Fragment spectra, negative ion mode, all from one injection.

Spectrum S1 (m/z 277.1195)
72.9596 11
77.0103 11
90.8885 12
91.0555 40 C7H7-
114.8469 15
130.0507 91 C5H8NO3-
160.0768 62 C10H10NO-
164.1488 12
205.0979 13 C11H13N2O2- (loss of C3H4O2)
277.1196 100 precursor
Assignment: Best ion formula, uncertain: C14H17N2O4-. Class: Carboxylic acids and derivatives. Estimated probability 0.68.
Structure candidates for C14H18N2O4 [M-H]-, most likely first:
NC(Cc1ccccc1)C(=O)N1CC(O)CC1C(=O)O, p=0.42
other, p=0.58

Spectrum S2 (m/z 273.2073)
59.0133 2 C2H3O2-
155.1053 1
175.8737 1
188.9309 7
211.1707 1 C13H23O2- (loss of C2H6O2)
213.1497 8 C12H21O3- (loss of C3H8O)
238.8560 1
255.1958 2 C15H27O3- (loss of H2O)
271.1897 2
273.2069 100 precursor
Assignment: Composition C15H29O4-; not identified further. Estimated probability 0.97.
Structure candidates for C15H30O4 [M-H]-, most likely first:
3,15-dihydroxypentadecanoic acid, O=C(O)CC(O)CCCCCCCCCCCCO, p=0.12
14,15-dihydroxypentadecanoic acid, O=C(O)CCCCCCCCCCCCC(O)CO, p=0.04
other, p=0.84

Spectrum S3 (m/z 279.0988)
69.9730 10
74.0243 8 C2H4NO2-
82.0296 2
92.0506 33 C6H6N-
93.0345 100 C6H5O-
96.9598 3
124.0403 2
127.0509 19 C5H7N2O2-
127.8703 2
128.0351 7 C5H6NO3-
129.8663 2
145.0618 29 C5H9N2O3-
159.0926 30 C10H11N2-
177.1034 26 C10H13N2O-
185.0566 3
261.0878 21 C13H13N2O4- (loss of H2O)
279.0986 50 precursor
Assignment: C13H15N2O5-; most likely C13H16N2O5 as [M-H]-. No structure assigned. Estimated probability 0.99.
Structure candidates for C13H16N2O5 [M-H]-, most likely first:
5-amino-5-oxo-2-[(2-phenoxyacetyl)amino]pentanoic acid, NC(=O)CCC(NC(=O)COc1ccccc1)C(=O)O (in silico), p=0.22
other, p=0.78

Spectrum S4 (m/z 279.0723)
57.0340 5 C3H5O-
59.0134 74 C2H3O2-
61.9922 4
71.0136 65 C3H3O2-
72.9927 62 C2HO3-
73.0291 10 C3H5O2-
75.0083 50 C2H3O3-
78.9586 6
85.0294 47 C4H5O2-
86.1018 5
87.0087 15 C3H3O3-
89.0239 5 C3H5O3-
97.8680 4
101.0243 7 C4H5O3-
103.0398 17 C4H7O3-
113.0242 40 C5H5O3-
117.0184 4 C4H5O4-
132.9397 4
193.0349 39 C6H9O7- (loss of C4H6O2)
250.0569 4
279.0721 100 precursor
Assignment: C10H15O9-; most likely C10H16O9 as [M-H]-. No structure assigned. Estimated probability 0.99.
Structure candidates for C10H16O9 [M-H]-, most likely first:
CC(CC(=O)O)OC1OC(C(=O)O)C(O)C(O)C1O, p=0.30
CC(COC1OC(C(=O)O)C(O)C(O)C1O)C(=O)O, p=0.30
CCC(OC1OC(C(=O)O)C(O)C(O)C1O)C(=O)O, p=0.04
CC(C)(OC1OC(C(=O)O)C(O)C(O)C1O)C(=O)O, p=0.04
other, p=0.32

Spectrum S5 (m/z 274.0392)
58.0293 11 C2H4NO-
79.9571 14
80.9647 6 HO3S-
122.0373 12 C7H6O2-•
123.0451 69 C7H7O2-
135.0449 4 C8H7O2-
194.0820 100 C10H12NO3- (loss of SO3)
274.0392 42 precursor
Assignment: C10H12NO6S-; most likely C10H13NO6S as [M-H]-. No structure assigned. Class: Organic sulfuric acids and derivatives. Estimated probability 0.99.
Structure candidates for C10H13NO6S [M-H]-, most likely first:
CC(=O)NCCc1ccc(OS(=O)(=O)O)c(O)c1 (in silico), p=0.06
CC(=O)NCCc1ccc(O)c(OS(=O)(=O)O)c1 (in silico), p=0.05
other, p=0.89

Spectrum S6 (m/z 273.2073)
55.0366 4
59.0134 98 C2H3O2-
68.9108 81
71.0500 29 C4H7O-
83.0499 20 C5H7O-
85.0658 4
110.8914 3
113.0974 5 C7H13O-
115.0399 37 C5H7O3-
127.1128 7 C8H15O-
141.1285 6 C9H17O-
155.1443 7 C10H19O-
188.9307 7
193.1592 4 C13H21O- (loss of C2H8O3)
213.1858 16 C13H25O2- (loss of C2H4O2)
273.2071 100 precursor
Assignment: Composition C15H29O4-; not identified further. Estimated probability 0.99.

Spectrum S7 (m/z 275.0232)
59.0134 44 C2H3O2-
79.9572 74
80.9650 7 HO3S-
93.0345 2
108.0217 10 C6H4O2-•
119.0501 3 C8H7O-
121.0295 4 C7H5O2-
123.0449 5 C7H7O2-
134.0374 2
135.0452 24 C8H7O2-
136.0530 13 C8H8O2-•
138.0018 4
151.0764 7 C9H11O2-
195.0660 100 C10H11O4- (loss of SO3)
275.0229 76 precursor
Assignment: Level 3: C10H12O7S | [M-H]- | Dihydro-ferulic acid sulfate or isomer | COc1cc(CCC(=O)O)ccc1OS(=O)(=O)O. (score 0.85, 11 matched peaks).

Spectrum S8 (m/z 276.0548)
73.0115 61 C3H5S-
84.0451 10 C4H6NO-
103.0223 100 C4H7OS-
114.9519 12
123.9514 2
147.0122 3
147.0481 8 C6H11O2S-
162.0230 64 C5H8NO3S-
247.9684 14
Assignment: C10H14NO6S-; most likely C10H15NO6S as [M-H]-. No structure assigned. Estimated probability 0.97.
Structure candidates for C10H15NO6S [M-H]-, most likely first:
CC(=O)NC(CSC1CC(=O)OC1CO)C(=O)O, p=0.10
other, p=0.90

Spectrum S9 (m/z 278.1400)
96.9599 18
107.1389 3
150.0685 4 C9H10O2-•
180.0667 29 C9H10NO3- (loss of C6H10O)
190.0878 5 C11H12NO2- (loss of C4H8O2)
192.0667 4 C10H10NO3- (loss of C5H10O)
219.9112 4
260.1310 4
278.1406 100 precursor
Assignment: Composition C15H20NO4-; not identified further. Estimated probability 0.97.

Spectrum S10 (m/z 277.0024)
69.0880 14
79.9571 12
96.9600 15 HO4S-
123.0087 5
138.0320 10
153.0555 6 C8H9O3-
166.9985 12
182.0219 71 C8H6O5-•
197.0454 100 C9H9O5- (loss of SO3)
277.0017 5 precursor
Assignment: C9H9O8S-; most likely C9H10O8S as [M-H]-. No structure assigned. Estimated probability 0.98.

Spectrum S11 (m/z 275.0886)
78.9586 6
82.0297 3
84.0452 2
102.0560 52 C4H8NO2-
127.0510 7 C5H7N2O2-
128.0351 100 C5H6NO3-
146.0459 64 C5H8NO4-
195.0780 5 C9H11N2O3- (loss of CH4O4)
239.0671 5 C10H11N2O5- (loss of 2 H2O)
257.0776 5 C10H13N2O6- (loss of H2O)
275.0899 8 precursor
Assignment: Composition C10H15N2O7-; not identified further. Estimated probability 1.00.

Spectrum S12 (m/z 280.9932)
74.0244 4
78.9186 100 Br-
193.9608 57 C8H5BrN- (loss of C3H5NO2)
211.9857 2
219.9765 23 C10H7BrN- (loss of CH3NO2)
237.0036 3
280.9933 44 precursor
Assignment: C11H10BrN2O2-; most likely C11H11BrN2O2 as [M-H]-. No structure assigned. Estimated probability 1.00.
Structure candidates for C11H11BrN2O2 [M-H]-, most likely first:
5-Bromo-tryptophan, NC(Cc1c[nH]c2ccc(Br)cc12)C(=O)O, p=0.18
2-amino-3-(6-bromo-1H-indol-3-yl)propanoic acid, NC(Cc1c[nH]c2cc(Br)ccc12)C(=O)O, p=0.18
other, p=0.64
